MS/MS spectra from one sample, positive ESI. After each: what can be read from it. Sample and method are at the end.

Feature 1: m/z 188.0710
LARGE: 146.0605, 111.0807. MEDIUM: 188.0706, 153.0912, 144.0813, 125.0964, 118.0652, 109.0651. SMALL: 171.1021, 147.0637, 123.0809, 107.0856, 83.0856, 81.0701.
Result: Composition C11H10NO2+; not identified further. Confidence 1.00. RT 0.9 min.
Assigned peaks: 118.0652: C8H8N+ (loss of C3H2O2); 144.0813: C10H10N+ (loss of CO2); 146.0605: C9H8NO+ (loss of C2H2O); 188.0706: precursor

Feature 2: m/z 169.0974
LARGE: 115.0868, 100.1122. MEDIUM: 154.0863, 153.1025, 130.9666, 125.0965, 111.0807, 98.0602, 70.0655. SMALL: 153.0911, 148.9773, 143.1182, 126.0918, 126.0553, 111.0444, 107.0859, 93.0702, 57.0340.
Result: Composition C8H13N2O2+; not identified further. Confidence 0.97. RT 0.6 min.
Assigned peaks: 57.0340: C3H5O+; 70.0655: C4H8N+ (loss of C4H5NO2); 93.0702: C7H9+ (loss of CH4N2O2); 98.0602: C5H8NO+ (loss of C3H5NO); 111.0444: C6H7O2+ (loss of C2H6N2); 111.0807: C7H11O+ (loss of CH2N2O); 115.0868: C5H11N2O+ (loss of C3H2O); 126.0553: C6H8NO2+ (loss of C2H5N); 126.0918: C7H12NO+ (loss of HNCO)

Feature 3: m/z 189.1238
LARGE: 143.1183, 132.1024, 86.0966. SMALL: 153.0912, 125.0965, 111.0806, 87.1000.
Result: Likely formula C8H16N2O3 ([M+H]+, ion C8H17N2O3+). Class: Carboxylic acids and derivatives. Confidence 0.96. RT 0.6 min.
Assigned peaks: 86.0966: C5H12N+; 111.0806: C7H11O+ (loss of CH6N2O2); 132.1024: C6H14NO2+ (loss of C2H3NO); 143.1183: C7H15N2O+ (loss of CH2O2)
Structure candidates for C8H16N2O3 [M+H]+, most likely first: Gly-Ile, CCC(C)C(NC(=O)CN)C(=O)O (15%); Gly-Leu, CC(C)CC(NC(=O)CN)C(=O)O (12%); other (73%)

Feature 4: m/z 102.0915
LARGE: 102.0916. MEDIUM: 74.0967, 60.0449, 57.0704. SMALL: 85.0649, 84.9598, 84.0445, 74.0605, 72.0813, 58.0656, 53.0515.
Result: Composition C5H12NO+; not identified further. Confidence 1.00. RT 0.8 min.
Assigned peaks: 57.0704: C4H9+ (loss of CH3NO); 58.0656: C3H8N+ (loss of C2H4O); 60.0449: C2H6NO+ (loss of C3H6); 72.0813: C4H10N+ (loss of CH2O); 74.0605: C3H8NO+ (loss of C2H4); 74.0967: C4H12N+ (loss of CO); 85.0649: C5H9O+ (loss of NH3); 102.0916: precursor

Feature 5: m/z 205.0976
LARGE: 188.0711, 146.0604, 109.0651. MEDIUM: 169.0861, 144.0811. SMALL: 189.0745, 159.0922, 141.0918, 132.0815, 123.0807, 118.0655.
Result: C11H12N2O2, [M+H]+: Tryptophan or an isomer (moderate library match). NC(Cc1c[nH]c2ccccc12)C(=O)O Could also be O=C(O)CNCc1c[nH]c2ccccc12. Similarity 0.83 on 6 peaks. RT 0.9 min.
Assigned peaks: 118.0655: C8H8N+ (loss of C3H5NO2); 132.0815: C9H10N+ (loss of C2H3NO2); 144.0811: C10H10N+ (loss of CH3NO2); 146.0604: C9H8NO+ (loss of C2H5NO); 159.0922: C10H11N2+ (loss of CH2O2); 188.0711: C11H10NO2+ (loss of NH3)

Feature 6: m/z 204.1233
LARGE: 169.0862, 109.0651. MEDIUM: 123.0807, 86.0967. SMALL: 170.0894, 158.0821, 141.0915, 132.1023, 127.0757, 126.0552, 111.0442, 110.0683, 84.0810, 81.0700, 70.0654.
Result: Likely formula C9H14O4 ([M+NH4]+, ion C9H18NO4+). Class: Lactones. Confidence 0.96. RT 0.7 min.
Assigned peaks: 81.0700: C6H9+; 109.0651: C7H9O+ (loss of C2H9NO3); 111.0442: C6H7O2+ (loss of C3H11NO2); 127.0757: C7H11O2+ (loss of C2H7NO2); 141.0915: C8H13O2+ (loss of CH5NO2); 158.0821: C7H12NO3+ (loss of C2H6O); 169.0862: C9H13O3+ (loss of H2O + NH3)
Structure candidates for C9H14O4 [M+NH4]+, most likely first: 3-(2,2-dimethyl-5-oxooxolan-3-yl)propanoic acid, CC1(C)OC(=O)CC1CCC(=O)O (6%); 3-hydroxy-5,5-dimethyl-3-(2-oxopropyl)oxolan-2-one, CC(=O)CC1(O)CC(C)(C)OC1=O (4%); other (90%)

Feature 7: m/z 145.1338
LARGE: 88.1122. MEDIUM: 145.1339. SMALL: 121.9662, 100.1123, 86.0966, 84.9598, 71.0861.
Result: Likely formula C7H16N2O ([M+H]+, ion C7H17N2O+). Class: Carboxylic acids and derivatives. Confidence 0.97. RT 0.9 min.
Assigned peaks: 71.0861: C5H11+ (loss of C2H6N2O); 86.0966: C5H12N+ (loss of C2H5NO); 88.1122: C5H14N+ (loss of C2H3NO); 100.1123: C6H14N+ (loss of CH3NO); 145.1339: precursor

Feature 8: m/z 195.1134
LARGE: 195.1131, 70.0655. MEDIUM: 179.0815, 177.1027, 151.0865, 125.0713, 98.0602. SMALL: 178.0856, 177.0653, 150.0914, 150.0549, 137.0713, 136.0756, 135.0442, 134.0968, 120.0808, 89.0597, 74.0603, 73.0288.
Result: Composition C10H15N2O2+; not identified further. Confidence 0.99. RT 0.8 min.
Assigned peaks: 70.0655: C4H8N+; 73.0288: C3H5O2+; 74.0603: C3H8NO+; 98.0602: C5H8NO+ (loss of C5H7NO); 120.0808: C8H10N+ (loss of C2H5NO2); 125.0713: C6H9N2O+ (loss of C4H6O); 134.0968: C9H12N+ (loss of CH3NO2); 135.0442: C8H7O2+ (loss of C2H8N2); 136.0756: C8H10NO+ (loss of C2H5NO); 137.0713: C7H9N2O+ (loss of C3H6O); 150.0549: C8H8NO2+ (loss of C2H7N); 150.0914: C9H12NO+ (loss of CH3NO); 151.0865: C8H11N2O+ (loss of C2H4O); 177.1027: C10H13N2O+ (loss of H2O); 178.0856: C10H12NO2+ (loss of NH3); 179.0815: C9H11N2O2+ (loss of CH4); 195.1131: precursor

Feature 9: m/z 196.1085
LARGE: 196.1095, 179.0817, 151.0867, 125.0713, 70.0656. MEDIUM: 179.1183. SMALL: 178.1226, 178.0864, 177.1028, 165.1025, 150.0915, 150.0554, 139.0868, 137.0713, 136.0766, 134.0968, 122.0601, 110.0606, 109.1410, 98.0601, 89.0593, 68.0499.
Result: Ion formula probably C9H14N3O2+. Confidence 0.89. RT 0.8 min.
Assigned peaks: 68.0499: C4H6N+; 70.0656: C4H8N+; 98.0601: C5H8NO+ (loss of C4H6N2O); 110.0606: C6H8NO+ (loss of C3H6N2O); 122.0601: C7H8NO+ (loss of C2H6N2O); 125.0713: C6H9N2O+ (loss of C3H5NO); 136.0766: C8H10NO+ (loss of CH4N2O); 137.0713: C7H9N2O+ (loss of C2H5NO); 139.0868: C7H11N2O+ (loss of C2H3NO); 150.0554: C8H8NO2+ (loss of CH6N2); 151.0867: C8H11N2O+ (loss of CH3NO); 179.0817: C9H11N2O2+ (loss of NH3); 196.1095: precursor

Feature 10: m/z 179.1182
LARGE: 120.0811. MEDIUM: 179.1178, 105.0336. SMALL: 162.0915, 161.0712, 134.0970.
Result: Composition C10H15N2O+; not identified further. Confidence 1.00. RT 0.7 min.
Assigned peaks: 105.0336: C7H5O+ (loss of C3H10N2); 120.0811: C8H10N+ (loss of C2H5NO); 134.0970: C9H12N+ (loss of CH3NO); 162.0915: C10H12NO+ (loss of NH3); 179.1178: precursor

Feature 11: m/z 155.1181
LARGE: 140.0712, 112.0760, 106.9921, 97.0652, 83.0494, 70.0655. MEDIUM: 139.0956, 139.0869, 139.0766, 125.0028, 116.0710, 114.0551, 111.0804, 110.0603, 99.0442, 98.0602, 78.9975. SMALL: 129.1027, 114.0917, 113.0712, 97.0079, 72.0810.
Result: Composition C8H15N2O+; not identified further. Confidence 0.99. RT 0.7 min.
Assigned peaks: 70.0655: C4H8N+ (loss of C4H7NO); 72.0810: C4H10N+ (loss of C4H5NO); 83.0494: C5H7O+ (loss of C3H8N2); 97.0652: C6H9O+ (loss of C2H6N2); 98.0602: C5H8NO+ (loss of C3H7N); 110.0603: C6H8NO+ (loss of C2H7N); 111.0804: C7H11O+ (loss of CH4N2); 112.0760: C6H10NO+ (loss of C2H5N); 113.0712: C5H9N2O+ (loss of C3H6); 114.0917: C6H12NO+ (loss of C2H3N); 129.1027: C6H13N2O+ (loss of C2H2); 139.0869: C7H11N2O+ (loss of CH4)

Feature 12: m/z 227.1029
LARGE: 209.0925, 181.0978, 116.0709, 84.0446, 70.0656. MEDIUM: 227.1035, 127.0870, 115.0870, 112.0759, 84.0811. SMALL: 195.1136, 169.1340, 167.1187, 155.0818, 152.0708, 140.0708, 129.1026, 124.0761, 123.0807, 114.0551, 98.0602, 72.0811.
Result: Likely formula C10H14N2O4 ([M+H]+, ion C10H15N2O4+). Confidence 0.97. RT 0.6 min.
Assigned peaks: 70.0656: C4H8N+; 72.0811: C4H10N+; 84.0446: C4H6NO+; 84.0811: C5H10N+; 98.0602: C5H8NO+; 112.0759: C6H10NO+; 114.0551: C5H8NO2+; 115.0870: C5H11N2O+; 116.0709: C5H10NO2+; 124.0761: C7H10NO+; 127.0870: C6H11N2O+; 129.1026: C6H13N2O+ (loss of C4H2O3); 140.0708: C7H10NO2+ (loss of C3H5NO2); 152.0708: C8H10NO2+ (loss of C2H5NO2); 155.0818: C7H11N2O2+ (loss of C3H4O2); 181.0978: C9H13N2O2+ (loss of CH2O2); 209.0925: C10H13N2O3+ (loss of H2O); 227.1035: precursor

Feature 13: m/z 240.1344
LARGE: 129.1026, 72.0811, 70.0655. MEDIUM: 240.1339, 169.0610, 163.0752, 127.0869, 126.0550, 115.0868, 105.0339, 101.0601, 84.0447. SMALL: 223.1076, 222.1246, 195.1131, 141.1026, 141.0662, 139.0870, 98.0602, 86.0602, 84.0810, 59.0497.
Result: Likely formula C11H17N3O3 ([M+H]+, ion C11H18N3O3+). Confidence 0.76. RT 0.8 min.
Assigned peaks: 59.0497: C3H7O+; 70.0655: C4H8N+; 72.0811: C4H10N+; 84.0447: C4H6NO+; 84.0810: C5H10N+; 86.0602: C4H8NO+; 98.0602: C5H8NO+; 101.0601: C5H9O2+; 105.0339: C7H5O+; 115.0868: C5H11N2O+; 126.0550: C6H8NO2+; 127.0869: C6H11N2O+; 129.1026: C6H13N2O+; 139.0870: C7H11N2O+; 141.0662: C6H9N2O2+ (loss of C5H9NO); 141.1026: C7H13N2O+ (loss of C4H5NO2); 163.0752: C10H11O2+ (loss of CH7N3O); 169.0610: C7H9N2O3+ (loss of C4H9N); 195.1131: C10H15N2O2+ (loss of CH3NO); 222.1246: C11H16N3O2+ (loss of H2O); 223.1076: C11H15N2O3+ (loss of NH3); 240.1339: precursor
Structure candidates for C11H17N3O3 [M+H]+, most likely first: O=C1CCC(C(=O)NCC(=O)N2CCCC2)N1 (21%); other (79%)

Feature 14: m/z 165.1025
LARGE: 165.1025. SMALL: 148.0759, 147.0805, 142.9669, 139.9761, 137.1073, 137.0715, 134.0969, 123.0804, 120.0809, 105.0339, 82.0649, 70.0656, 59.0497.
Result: Composition C9H13N2O+; not identified further. Confidence 0.99. RT 0.8 min.
Assigned peaks: 59.0497: C3H7O+; 70.0656: C4H8N+ (loss of C5H5NO); 82.0649: C5H8N+ (loss of C4H5NO); 105.0339: C7H5O+ (loss of C2H8N2); 120.0809: C8H10N+ (loss of CH3NO); 137.0715: C7H9N2O+ (loss of C2H4); 137.1073: C8H13N2+ (loss of CO); 148.0759: C9H10NO+ (loss of NH3); 165.1025: precursor

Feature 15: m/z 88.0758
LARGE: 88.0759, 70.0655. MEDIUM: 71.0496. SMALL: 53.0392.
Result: Likely formula C4H9NO ([M+H]+, ion C4H10NO+). Confidence 0.96. RT 0.9 min.
Assigned peaks: 53.0392: C4H5+ (loss of H2O + NH3); 70.0655: C4H8N+ (loss of H2O); 71.0496: C4H7O+ (loss of NH3); 88.0759: precursor
Structure candidates for C4H9NO [M+H]+, most likely first: 3-iminobutan-2-ol, CC(=N)C(C)O (12%); 4-iminobutan-2-ol, CC(O)CC=N (8%); 4-iminobutan-1-ol, N=CCCCO (5%); other (75%)

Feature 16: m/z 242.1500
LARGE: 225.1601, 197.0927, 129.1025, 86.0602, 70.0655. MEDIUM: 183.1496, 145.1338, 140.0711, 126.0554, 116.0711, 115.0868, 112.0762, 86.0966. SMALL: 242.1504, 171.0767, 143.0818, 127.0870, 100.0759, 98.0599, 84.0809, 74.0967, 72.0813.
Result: Ion formula probably C11H20N3O3+. Confidence 0.75. RT 0.6 min.
Assigned peaks: 70.0655: C4H8N+; 72.0813: C4H10N+; 74.0967: C4H12N+; 84.0809: C5H10N+; 86.0602: C4H8NO+; 86.0966: C5H12N+; 98.0599: C5H8NO+; 100.0759: C5H10NO+; 112.0762: C6H10NO+; 115.0868: C5H11N2O+; 116.0711: C5H10NO2+; 126.0554: C6H8NO2+; 127.0870: C6H11N2O+; 129.1025: C6H13N2O+; 140.0711: C7H10NO2+; 143.0818: C6H11N2O2+ (loss of C5H9NO); 145.1338: C7H17N2O+ (loss of C4H3NO2); 171.0767: C7H11N2O3+ (loss of C4H9N); 183.1496: C10H19N2O+ (loss of CHNO2); 197.0927: C9H13N2O3+ (loss of C2H7N); 242.1504: precursor

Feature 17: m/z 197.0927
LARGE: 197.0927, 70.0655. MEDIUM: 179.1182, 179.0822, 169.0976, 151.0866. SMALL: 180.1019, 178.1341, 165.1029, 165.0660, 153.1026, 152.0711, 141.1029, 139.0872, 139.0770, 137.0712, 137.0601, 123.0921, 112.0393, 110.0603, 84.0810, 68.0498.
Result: Composition C9H13N2O3+; not identified further. Confidence 0.99. RT 0.6 min.
Assigned peaks: 68.0498: C4H6N+; 70.0655: C4H8N+; 84.0810: C5H10N+; 110.0603: C6H8NO+ (loss of C3H5NO2); 112.0393: C5H6NO2+ (loss of C4H7NO); 137.0601: C8H9O2+ (loss of CH4N2O); 137.0712: C7H9N2O+ (loss of C2H4O2); 139.0872: C7H11N2O+ (loss of C2H2O2); 141.1029: C7H13N2O+ (loss of C2O2); 151.0866: C8H11N2O+ (loss of CH2O2); 152.0711: C8H10NO2+ (loss of CH3NO); 153.1026: C8H13N2O+ (loss of CO2); 165.0660: C8H9N2O2+ (loss of CH4O); 169.0976: C8H13N2O2+ (loss of CO); 179.0822: C9H11N2O2+ (loss of H2O); 197.0927: precursor

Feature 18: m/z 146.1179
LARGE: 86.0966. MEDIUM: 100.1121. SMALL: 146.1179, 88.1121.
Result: Composition C7H16NO2+; not identified further. Class: Carboxylic acids and derivatives. Confidence 1.00. RT 0.9 min.
Assigned peaks: 86.0966: C5H12N+ (loss of C2H4O2); 88.1121: C5H14N+ (loss of C2H2O2); 100.1121: C6H14N+ (loss of CH2O2); 146.1179: precursor

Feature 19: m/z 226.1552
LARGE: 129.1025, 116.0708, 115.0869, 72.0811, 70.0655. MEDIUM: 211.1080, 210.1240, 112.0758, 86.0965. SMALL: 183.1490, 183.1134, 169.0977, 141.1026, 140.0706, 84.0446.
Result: Composition C11H20N3O2+; not identified further. Confidence 0.99. RT 0.7 min.
Assigned peaks: 70.0655: C4H8N+; 72.0811: C4H10N+; 84.0446: C4H6NO+; 86.0965: C5H12N+; 112.0758: C6H10NO+; 115.0869: C5H11N2O+; 116.0708: C5H10NO2+; 129.1025: C6H13N2O+ (loss of C5H7NO); 140.0706: C7H10NO2+ (loss of C4H10N2); 141.1026: C7H13N2O+ (loss of C4H7NO); 169.0977: C8H13N2O2+ (loss of C3H7N); 183.1134: C9H15N2O2+ (loss of C2H5N); 183.1490: C10H19N2O+ (loss of HNCO); 210.1240: C10H16N3O2+ (loss of CH4)

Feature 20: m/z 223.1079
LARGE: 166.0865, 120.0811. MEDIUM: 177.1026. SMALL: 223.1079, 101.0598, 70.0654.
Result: Level 2: Glycyl-L-phenylalanine | C11H14N2O3 | [M+H]+ | NCC(=O)NC(Cc1ccccc1)C(=O)O Isomers are not excluded. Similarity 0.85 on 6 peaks. RT 0.9 min.
Assigned peaks: 120.0811: C8H10N+ phenylalanine immonium; 166.0865: C9H12NO2+ from *NC(Cc1ccccc1)C(=O)O; 177.1026: C10H13N2O+ (loss of CH2O2); 223.1079: precursor

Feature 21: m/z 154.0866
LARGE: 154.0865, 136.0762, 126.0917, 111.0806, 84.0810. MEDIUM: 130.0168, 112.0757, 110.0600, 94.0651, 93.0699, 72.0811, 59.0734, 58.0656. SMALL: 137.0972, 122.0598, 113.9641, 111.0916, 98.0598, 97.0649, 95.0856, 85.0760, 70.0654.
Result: Composition C8H12NO2+; not identified further. Confidence 0.99. RT 0.9 min.
Assigned peaks: 58.0656: C3H8N+ (loss of C5H4O2); 70.0654: C4H8N+ (loss of C4H4O2); 72.0811: C4H10N+ (loss of C4H2O2); 84.0810: C5H10N+ (loss of C3H2O2); 93.0699: C7H9+ (loss of CH3NO2); 94.0651: C6H8N+ (loss of C2H4O2); 95.0856: C7H11+ (loss of CHNO2); 97.0649: C6H9O+ (loss of C2H3NO); 98.0598: C5H8NO+ (loss of C3H4O); 110.0600: C6H8NO+ (loss of C2H4O); 111.0806: C7H11O+ (loss of HNCO); 112.0757: C6H10NO+ (loss of C2H2O); 122.0598: C7H8NO+ (loss of CH4O); 126.0917: C7H12NO+ (loss of CO); 136.0762: C8H10NO+ (loss of H2O); 154.0865: precursor

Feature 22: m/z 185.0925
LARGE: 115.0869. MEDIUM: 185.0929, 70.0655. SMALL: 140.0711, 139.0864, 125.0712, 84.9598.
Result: Composition C8H13N2O3+; not identified further. Confidence 0.99. RT 0.7 min.
Assigned peaks: 70.0655: C4H8N+; 115.0869: C5H11N2O+ (loss of C3H2O2); 125.0712: C6H9N2O+ (loss of C2H4O2); 139.0864: C7H11N2O+ (loss of CH2O2); 140.0711: C7H10NO2+ (loss of CH3NO); 185.0929: precursor

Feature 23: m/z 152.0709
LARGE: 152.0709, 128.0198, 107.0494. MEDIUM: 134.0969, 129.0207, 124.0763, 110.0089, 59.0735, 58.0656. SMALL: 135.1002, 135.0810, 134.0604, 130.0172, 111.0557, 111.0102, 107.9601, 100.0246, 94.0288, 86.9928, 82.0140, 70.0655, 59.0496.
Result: Composition C8H10NO2+; not identified further. Confidence 1.00. RT 0.6 min.
Assigned peaks: 59.0496: C3H7O+ (loss of C5H3NO); 70.0655: C4H8N+ (loss of C4H2O2); 94.0288: C5H4NO+ (loss of C3H6O); 107.0494: C7H7O+ (loss of CH3NO); 124.0763: C7H10NO+ (loss of CO); 134.0604: C8H8NO+ (loss of H2O); 152.0709: precursor

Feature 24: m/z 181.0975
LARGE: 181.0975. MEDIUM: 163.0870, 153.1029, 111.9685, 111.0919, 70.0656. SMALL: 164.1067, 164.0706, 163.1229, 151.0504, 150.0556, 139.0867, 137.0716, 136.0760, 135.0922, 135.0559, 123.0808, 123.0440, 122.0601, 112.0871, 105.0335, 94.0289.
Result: Composition C9H13N2O2+; not identified further. Confidence 0.99. RT 0.6 min.
Assigned peaks: 70.0656: C4H8N+; 94.0289: C5H4NO+ (loss of C4H9NO); 105.0335: C7H5O+ (loss of C2H8N2O); 111.0919: C6H11N2+ (loss of C3H2O2); 122.0601: C7H8NO+ (loss of C2H5NO); 123.0440: C7H7O2+ (loss of C2H6N2); 135.0559: C7H7N2O+ (loss of C2H6O); 135.0922: C8H11N2+ (loss of CH2O2); 136.0760: C8H10NO+ (loss of CH3NO); 137.0716: C7H9N2O+ (loss of C2H4O); 139.0867: C7H11N2O+ (loss of C2H2O); 150.0556: C8H8NO2+ (loss of CH5N); 151.0504: C7H7N2O2+ (loss of C2H6); 153.1029: C8H13N2O+ (loss of CO); 163.0870: C9H11N2O+ (loss of H2O); 164.0706: C9H10NO2+ (loss of NH3); 181.0975: precursor

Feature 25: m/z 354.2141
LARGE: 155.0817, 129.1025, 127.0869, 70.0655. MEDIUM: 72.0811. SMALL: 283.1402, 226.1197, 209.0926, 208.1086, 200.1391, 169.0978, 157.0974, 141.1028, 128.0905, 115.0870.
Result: Likely formula C16H27N5O4 ([M+H]+, ion C16H28N5O4+). Confidence 0.96. RT 0.6 min.
Assigned peaks: 70.0655: C4H8N+; 72.0811: C4H10N+; 115.0870: C5H11N2O+; 127.0869: C6H11N2O+; 129.1025: C6H13N2O+; 141.1028: C7H13N2O+; 155.0817: C7H11N2O2+; 157.0974: C7H13N2O2+; 169.0978: C8H13N2O2+; 200.1391: C9H18N3O2+; 208.1086: C10H14N3O2+; 209.0926: C10H13N2O3+; 226.1197: C10H16N3O3+; 283.1402: C12H19N4O4+ (loss of C4H9N)
Structure candidates for C16H27N5O4 [M+H]+, most likely first: CC(NC(=O)C1CCCN1C(=O)CN)C(=O)NCC(=O)N1CCCC1 (in silico) (9%); CNC(=O)C1CCCN1C(=O)C(C)NC(=O)C1CCCN1C(=O)CN (in silico) (3%); other (88%)

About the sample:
Source: Homo sapiens
Acquired on: Q Exactive
Run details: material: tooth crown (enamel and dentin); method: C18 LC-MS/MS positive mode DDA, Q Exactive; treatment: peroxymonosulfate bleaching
Data set: phase 3 300 human teeth samples
Tags: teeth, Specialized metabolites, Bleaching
